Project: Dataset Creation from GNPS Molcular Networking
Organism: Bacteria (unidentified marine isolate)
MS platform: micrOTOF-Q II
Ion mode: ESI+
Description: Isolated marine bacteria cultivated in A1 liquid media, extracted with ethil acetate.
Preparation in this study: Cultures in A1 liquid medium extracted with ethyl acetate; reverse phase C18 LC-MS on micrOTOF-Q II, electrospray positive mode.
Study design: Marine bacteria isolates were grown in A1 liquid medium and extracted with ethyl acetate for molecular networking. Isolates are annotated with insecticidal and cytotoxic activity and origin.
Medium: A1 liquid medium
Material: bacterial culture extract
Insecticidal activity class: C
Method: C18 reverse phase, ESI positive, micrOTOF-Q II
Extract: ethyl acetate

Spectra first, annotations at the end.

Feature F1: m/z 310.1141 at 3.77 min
strong (>30%): 136.057 310.116 [precursor]
medium (5-30%): 293.155 123.081 [C8H11O+ (loss of C4H5N5O4)] 119.031 269.016 107.049 [C7H7O+] 137.070 [C7H9N2O+ (loss of C5H7N3O4)] 122.069 133.092 85.021 264.060 [C11H10N3O5+ (loss of CH6N2)]
weak (<5%): 149.097 113.067 308.089 110.059 [C6H8NO+] 267.074 [C10H11N4O5+ (loss of C2H5N)] 127.030 275.161 120.074 125.075 134.062
Feature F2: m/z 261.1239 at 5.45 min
strong (>30%): 107.049 [C7H7O+ (loss of C7H10N2O2)]
medium (5-30%): 123.076 261.121 [precursor] 136.073 [C8H10NO+ (loss of C6H7NO2)] 108.053 98.057 91.048 113.068 259.105
weak (<5%): 119.049 [C8H7O+ (loss of C6H10N2O2)] 130.063 115.053
Feature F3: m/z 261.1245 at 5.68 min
strong (>30%): 107.049 [C7H7O+ (loss of C7H10N2O2)] 261.124 [precursor]
medium (5-30%): 136.075 [C8H10NO+ (loss of C6H7NO2)] 98.056 91.051 [C2H7N2O2+ (loss of C12H10O)] 119.047 108.052
weak (<5%): 113.071 [C5H9N2O+ (loss of C9H8O2)]
Feature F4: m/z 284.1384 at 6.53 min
strong (>30%): 267.113 [C16H15N2O2+ (loss of NH3)] 284.138 [precursor]
medium (5-30%): 268.115 182.083 249.100 [C16H13N2O+ (loss of H2O + NH3)] 266.129 [C16H16N3O+ (loss of H2O)]
weak (<5%): 154.067 206.084 115.057 250.101 183.087
Feature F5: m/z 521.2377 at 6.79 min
strong (>30%): 120.079 [C8H10N+] 261.124
medium (5-30%): 262.126 121.082 103.052 [C8H7+]
weak (<5%): 114.055 170.084
Feature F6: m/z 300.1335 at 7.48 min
strong (>30%): 130.064 [C9H8N+ (loss of C7H10N2O3)] 282.123 [C16H16N3O2+ (loss of H2O)] 283.113 300.133 [precursor]
medium (5-30%): 158.061 132.045 [C8H6NO+ (loss of C8H12N2O2)] 145.075 [C9H9N2+ (loss of C7H9NO3)] 128.046 103.051 [C3H7N2O2+ (loss of C13H11NO)] 157.078 113.069 [C5H9N2O+ (loss of C11H9NO2)] 131.067 146.061 139.085 [C7H11N2O+ (loss of C9H7NO2)] 284.119 155.084 [C12H11+ (loss of C4H7N3O3)] 120.079 [C8H10N+ (loss of C8H8N2O3)] 254.133
weak (<5%): 104.047 [C7H6N+ (loss of C9H12N2O3)] 118.060 140.047 106.064
Feature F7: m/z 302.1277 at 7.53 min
strong (>30%): 130.064 [C9H8N+ (loss of C10H8N2O)]
medium (5-30%): 158.060 [C10H8NO+ (loss of C9H8N2)] 145.075 [C9H9N2+ (loss of C10H7NO)] 131.068 283.112 103.052 282.123
weak (<5%): 128.047 [C9H6N+ (loss of C10H10N2O)] 146.075
Feature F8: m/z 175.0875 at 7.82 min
strong (>30%): 130.064 [C9H8N+ (loss of CH3NO)] 103.052 [C8H7+ (loss of C2H4N2O)]
medium (5-30%): 104.058 102.043 129.052 117.056
weak (<5%): 131.071 128.049 [C9H6N+ (loss of CH5NO)]
Feature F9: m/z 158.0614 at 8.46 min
strong (>30%): 130.063 [C9H8N+ (loss of CO)] 103.051
medium (5-30%): 102.037 117.054 115.052 [C9H7+ (loss of HNCO)]
Feature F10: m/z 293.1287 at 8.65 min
strong (>30%): 130.064 [C9H8N+ (loss of C9H9NO2)] 120.043 [C7H6NO+ (loss of C11H11NO)]
medium (5-30%): 293.129 [precursor] 158.061 131.066 121.046 275.117 [C18H15N2O+ (loss of H2O)] 103.053 [C8H7+ (loss of C10H10N2O2)]
weak (<5%): 92.045
Feature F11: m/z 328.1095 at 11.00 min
strong (>30%): 282.103 [C19H12N3+ (loss of CH2O2)] 328.109 [precursor] 281.095 300.114 [C19H14N3O+ (loss of CO)]
medium (5-30%): 283.106 255.093 [C18H11N2+ (loss of C2H3NO2)] 310.098 [C20H12N3O+ (loss of H2O)] 280.087 [C19H10N3+ (loss of CH4O2)] 301.117 256.096 311.102 254.084
weak (<5%): 253.076
Feature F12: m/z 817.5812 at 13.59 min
strong (>30%): 355.263 [C24H35O2+] 373.274 [C24H37O3+] 356.265 374.279
medium (5-30%): 391.284 [C24H39O4+] 357.277 [C24H37O2+] 800.586 375.279 130.064 392.290
weak (<5%): 412.189 393.290 338.255
Feature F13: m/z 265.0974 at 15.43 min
strong (>30%): 120.042 [C7H6NO+ (loss of C9H7NO)] 265.096 [precursor] 148.038 [C8H6NO2+ (loss of C8H7N)]
medium (5-30%): 118.062 121.040 [C6H5N2O+ (loss of C10H8O)] 102.043
weak (<5%): 117.054 91.050 129.052 130.054 247.077 92.044 93.033
Feature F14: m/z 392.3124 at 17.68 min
strong (>30%): 356.293 [C24H38NO+ (loss of 2 H2O)] 339.267 [C24H35O+ (loss of 2 H2O + NH3)]
medium (5-30%): 357.295 321.256 [C24H33+ (loss of H9NO3)] 107.084 [C8H11+] 340.266 105.068 [C8H9+] 119.084 [C9H11+]
weak (<5%): 322.261 95.081 109.099 121.099 133.101 91.051
Feature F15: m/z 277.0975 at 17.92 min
strong (>30%): 277.097 [precursor]
medium (5-30%): 259.085 [C17H11N2O+ (loss of H2O)] 260.089
weak (<5%): 204.083 258.075 257.069 216.065 177.071
Feature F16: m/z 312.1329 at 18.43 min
strong (>30%): 266.128 [C16H16N3O+ (loss of CH2O2)] 312.133 [precursor]
medium (5-30%): 140.048 [C10H6N+ (loss of C7H12N2O3)] 167.062 267.131 185.071 [C11H9N2O+ (loss of C6H9NO2)]
weak (<5%): 141.052 168.061
Feature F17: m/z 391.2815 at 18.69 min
strong (>30%): 355.261 [C24H35O2+ (loss of 2 H2O)] 309.256 [C23H33+ (loss of CH6O4)]
medium (5-30%): 337.251 [C24H33O+ (loss of 3 H2O)] 373.273 [C24H37O3+ (loss of H2O)] 310.260 356.265 105.068 119.087 374.274 145.099 [C11H13+] 371.061 109.099 319.237 [C24H31+ (loss of H8O4)] 107.086 327.268 [C23H35O+ (loss of CH2O2 + H2O)]
weak (<5%): 338.252 357.275 91.051 121.100 95.081 117.068 272.012
Feature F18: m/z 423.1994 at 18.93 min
strong (>30%): 280.143 [C17H18N3O+ (loss of C6H9NO3)]
medium (5-30%): 308.137 [C18H18N3O2+ (loss of C5H9NO2)] 281.150
Feature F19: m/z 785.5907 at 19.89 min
strong (>30%): 357.278 [C24H37O2+] 358.281
medium (5-30%): 375.288 [C24H39O3+] 376.292 359.284
weak (<5%): 339.269
Feature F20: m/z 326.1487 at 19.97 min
strong (>30%): 280.144 [C17H18N3O+ (loss of CH2O2)] 326.149 [precursor]
medium (5-30%): 281.147 167.060 [C11H7N2+ (loss of C7H13NO3)] 140.049 [C10H6N+ (loss of C8H14N2O3)] 185.072 [C11H9N2O+ (loss of C7H11NO2)]
Feature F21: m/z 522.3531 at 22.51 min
strong (>30%): 124.999 [C2H6O4P+] 522.355 [precursor]
medium (5-30%): 184.077 [C12H10NO+] 98.981 104.106 [C5H14NO+] 504.345 [C26H51NO6P+ (loss of H2O)]
weak (<5%): 339.288 [C21H39O3+ (loss of C5H14NO4P)] 86.091 505.350
Feature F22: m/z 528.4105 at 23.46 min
strong (>30%): 511.385 [C26H55O9+ (loss of NH3)] 371.228 [C16H35O9+ (loss of C10H23N)] 512.384
medium (5-30%): 528.409 [precursor] 273.241 [C16H33O3+] 133.086 [C6H13O3+] 372.233 467.352 [C24H51O8+ (loss of C2H7NO)] 327.205 423.332 513.392 283.174 [C12H27O7+] 379.307
weak (<5%): 309.187
Feature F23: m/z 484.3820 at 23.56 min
strong (>30%): 467.356 [C24H51O8+ (loss of NH3)] 327.202 [C14H31O8+ (loss of C10H23N)]
medium (5-30%): 468.361 133.085 [C6H13O3+] 273.236 423.325 [C22H47O7+ (loss of C2H7NO)] 283.176 [C12H27O7+] 379.309 328.209
weak (<5%): 117.086 469.369 335.276 177.112 89.053
Feature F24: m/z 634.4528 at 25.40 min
strong (>30%): 634.451 [precursor] 617.426 [C33H61O10+ (loss of NH3)] 618.430
medium (5-30%): 491.285 [C24H43O10+ (loss of C9H21N)] 291.236 371.297 321.147 [C21H21O3+] 335.252 619.425 133.089 121.061 492.283 [C23H42NO10+ (loss of C10H22)] 372.285 529.365 [C29H53O8+ (loss of C4H11NO2)]
weak (<5%): 632.500 338.098 379.278 338.211 [C22H28NO2+] 573.403 [C31H57O9+ (loss of C2H7NO)] 340.660 297.166 342.206
Feature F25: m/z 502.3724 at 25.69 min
strong (>30%): 359.205 [C18H31O7+ (loss of C9H21N)] 485.343 [C27H49O7+ (loss of NH3)]
medium (5-30%): 486.355 291.235 121.066 335.257 360.212 315.187 487.341
weak (<5%): 292.236 271.150 500.334 119.051 91.054

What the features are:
F1 (310.1141): Likely formula C12H15N5O5 ([M+H]+, ion C12H16N5O5+). Likely class: Purine nucleosides.
Ranked candidates for C12H15N5O5 [M+H]+: CC(=O)OCC1OC(n2cnc3c(N)ncnc32)C(O)C1O: 0.12; CCOC(=O)C1OC(n2cnc3c(N)ncnc32)C(O)C1O: 0.04; something else: 0.84
F2 (261.1239): Formula C14H16N2O3, ion [M+H]+. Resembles cyclo(tyrosyl-prolyl) (O=C1C(Cc2ccc(O)cc2)N=C(O)C2CCCN12) but not peak for peak; possibly an isomer. (Carboxylic acids and derivatives)
F3 (261.1245): Tentative: cyclo(tyrosyl-prolyl) (C14H16N2O3, [M+H]+), O=C1C(Cc2ccc(O)cc2)N=C(O)C2CCCN12, or a close isomer. Compound class: Carboxylic acids and derivatives.
F4 (284.1384): Likely formula C16H17N3O2 ([M+H]+, ion C16H18N3O2+). Likely class: Harmala alkaloids.
Ranked candidates for C16H17N3O2 [M+H]+: NC(=O)C(CCO)Cc1nccc2c1[nH]c1ccccc12 (in silico): 0.16; something else: 0.84
F5 (521.2377): Composition C28H33N4O6+; not identified further. Likely class: Carboxylic acids and derivatives.
F6 (300.1335): Likely formula C16H17N3O3 ([M+H]+, ion C16H18N3O3+).
Ranked candidates for C16H17N3O3 [M+H]+: O=C1C2CC3(O)c4ccccc4NC3N2C(=O)C2CCCN12: 0.48; something else: 0.52
F7 (302.1277): Composition C19H16N3O+; not identified further. Likely class: Quinolines and derivatives.
F8 (175.0875): Likely formula C10H10N2O ([M+H]+, ion C10H11N2O+). Likely class: Indoles and derivatives.
Ranked candidates for C10H10N2O [M+H]+: indole-3-acetamide, NC(=O)Cc1c[nH]c2ccccc12: 0.32; N-(1H-indol-3-ylmethyl)formamide, O=CNCc1c[nH]c2ccccc12: 0.07; something else: 0.61
F9 (158.0614): Composition C10H8NO+; not identified further.
Ranked candidates for C10H9NO2 [M+H-H2O]+: Indole-3-acetic acid, O=C(O)Cc1c[nH]c2ccccc12: 0.16; something else: 0.84
F10 (293.1287): Likely formula C18H16N2O2 ([M+H]+, ion C18H17N2O2+).
F11 (328.1095): Likely formula C20H13N3O2 ([M+H]+, ion C20H14N3O2+).
Ranked candidates for C20H13N3O2 [M+H]+: 1-(1H-indol-3-yl)-9H-pyrido[3,4-b]indole-3-carboxylic acid, O=C(O)c1cc2c([nH]c3ccccc32)c(-c2c[nH]c3ccccc23)n1: 0.45; Bisindolylmaleimide, O=C1N=C(O)C(c2c[nH]c3ccccc23)=C1c1c[nH]c2ccccc12: 0.07; 5,8-diphenylpyrido[3,4-d]pyridazine-7-carboxylic acid, O=C(O)c1nc(-c2ccccc2)c2cnncc2c1-c1ccccc1: 0.05; O=C1NC(O)c2c1c1c3ccccc3[nH]c1c1[nH]c3ccccc3c21: 0.03; something else: 0.40
F12 (817.5812): Composition C48H81O10+; not identified further. Likely class: Steroids and steroid derivatives.
Ranked candidates for C24H40O5 [2M+H]+: cholic acid, CC(CCC(=O)O)C1CCC2C3C(O)CC4CC(O)CCC4(C)C3CC(O)C12C: 0.30; something else: 0.70
F13 (265.0974): Likely formula C16H12N2O2 ([M+H]+, ion C16H13N2O2+).
Ranked candidates for C16H12N2O2 [M+H]+: O=C1Nc2ccccc2C(=O)N2c3ccccc3CC12: 0.45; 2-hydroxy-2-(1H-indol-3-yl)-1H-indol-3-one, O=C1c2ccccc2NC1(O)c1c[nH]c2ccccc12: 0.04; something else: 0.51
F14 (392.3124): Likely formula C24H41NO3 ([M+H]+, ion C24H42NO3+). Likely class: Steroids and steroid derivatives.
Ranked candidates for C24H41NO3 [M+H]+: CC(CCC(N)=O)C1CCC2C3CCC4CC(O)CCC4(C)C3CC(O)C12C: 0.24; CC(CCC(N)=O)C1CCC2C3C(O)CC4CC(O)CCC4(C)C3CCC12C: 0.11; CC(CCC(N)=O)C1CCC2C3CC(O)C4CC(O)CCC4(C)C3CCC12C (in silico): 0.04; something else: 0.61
F15 (277.0975): Likely formula C17H12N2O2 ([M+H]+, ion C17H13N2O2+).
F16 (312.1329): Likely formula C17H17N3O3 ([M+H]+, ion C17H18N3O3+).
Ranked candidates for C17H17N3O3 [M+H]+: CC(C)C(NC(=O)c1cc2c(cn1)[nH]c1ccccc12)C(=O)O: 0.46; something else: 0.54
F17 (391.2815): Level 3: C24H38O4 | [M+H]+ | 12-Ketolithocholic acid or isomer | CC(CCC(=O)O)C1CCC2C3CCC4CC(O)CCC4(C)C3CC(=O)C12C. (Lipids and lipid-like molecules / Steroids and steroid derivatives)
F18 (423.1994): Likely formula C23H26N4O4 ([M+H]+, ion C23H27N4O4+). Likely class: Carboxylic acids and derivatives.
Ranked candidates for C23H26N4O4 [M+H]+: CCC(C)C(NC(=O)c1cc2c(cn1)[nH]c1ccccc12)C(=O)N1CCCC1C(=O)O: 0.18; CC(C)CC(NC(=O)c1cc2c(cn1)[nH]c1ccccc12)C(=O)N1CCCC1C(=O)O: 0.15; something else: 0.67
F19 (785.5907): Composition C48H81O8+; not identified further. Likely class: Steroids and steroid derivatives.
Ranked candidates for C24H40O4 [2M+H]+: ChenoDeoxyCholic acid, CC(CCC(=O)O)C1CCC2C3C(O)CC4CC(O)CCC4(C)C3CCC12C: 0.30; Hyodeoxycholic acid, CC(CCC(=O)O)C1CCC2C3CC(O)C4CC(O)CCC4(C)C3CCC12C: 0.06; something else: 0.64
F20 (326.1487): Likely formula C18H19N3O3 ([M+H]+, ion C18H20N3O3+).
Ranked candidates for C18H19N3O3 [M+H]+: CC(C)CC(NC(=O)c1cc2c(cn1)[nH]c1ccccc12)C(=O)O: 0.09; CCC(C)C(NC(=O)c1cc2c(cn1)[nH]c1ccccc12)C(=O)O: 0.05; something else: 0.86
F21 (522.3531): Level 3: C26H52NO7P | [M+H]+ | LPC 18:1 or isomer. The chain is known only by its carbons and double bonds. Belongs to lysophosphatidylcholine.
F22 (528.4105): Likely formula C26H54O9 ([M+NH4]+, ion C26H58NO9+). Likely class: Organooxygen compounds.
Ranked candidates for C26H54O9 [M+NH4]+: CCCCCCCCCCOCCOCCOCCOCCOCCOCCOCCOCCO: 0.48; CC(C)CCCCCCCOCCOCCOCCOCCOCCOCCOCCOCCO: 0.05; CCCCCC(CCC)COCCOCCOCCOCCOCCOCCOCCOCCO: 0.04; something else: 0.43
F23 (484.3820): Likely formula C24H50O8 ([M+NH4]+, ion C24H54NO8+). Likely class: Organooxygen compounds.
Ranked candidates for C24H50O8 [M+NH4]+: CCCCCCCCCCOCCOCCOCCOCCOCCOCCOCCO: 0.49; CC(C)CCCCCCCOCCOCCOCCOCCOCCOCCOCCO: 0.10; something else: 0.41
F24 (634.4528): Composition C33H64NO10+; not identified further.
F25 (502.3724): Likely formula C27H48O7 ([M+NH4]+, ion C27H52NO7+).
Ranked candidates for C27H48O7 [M+NH4]+: CCCCCCC(C)(C)c1ccc(OCCOCCOCCOCCOCCOCCO)cc1: 0.16; CCCCCCCCCc1ccc(OCCOCCOCCOCCOCCOCCO)cc1: 0.04; something else: 0.80
